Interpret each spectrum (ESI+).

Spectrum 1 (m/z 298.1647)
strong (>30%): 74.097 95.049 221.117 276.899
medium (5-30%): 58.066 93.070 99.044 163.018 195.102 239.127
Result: The ion is C15H24NO5+. It comes off at 3.0 min.
Peaks: 195.102 C11H15O3+ | 99.044 C5H7O2+ | 95.049 C6H7O+ | 93.070 C7H9+

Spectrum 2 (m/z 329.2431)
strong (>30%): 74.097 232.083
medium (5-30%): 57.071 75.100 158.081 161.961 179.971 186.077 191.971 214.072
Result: The ion is C17H33N2O4+. Another ion of the same compound would help confirm this. It comes off at 3.0 min.
Peaks: 186.077 C8H12NO4+ | 158.081 C7H12NO3+ | 74.097 C4H12N+ | 57.071 C4H9+

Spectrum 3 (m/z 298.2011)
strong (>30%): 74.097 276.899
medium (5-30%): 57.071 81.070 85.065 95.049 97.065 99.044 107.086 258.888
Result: The ion is C16H28NO4+. It comes off at 3.1 min.
Peaks: 107.086 C8H11+ | 99.044 C5H7O2+ | 97.065 C6H9O+ | 95.049 C6H7O+ | 85.065 C5H9O+ | 81.070 C6H9+ | 57.071 C4H9+

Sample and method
Source given for the study: environmental samples
Mass spectrometer: Q Exactive HF
Preparation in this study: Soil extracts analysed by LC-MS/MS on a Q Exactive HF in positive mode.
Setting: forest
Material: forest soil
Method: positive mode LC-MS/MS, Q Exactive HF
Data set: Tuebingen Forest Soil Meta-Metabolome
Repository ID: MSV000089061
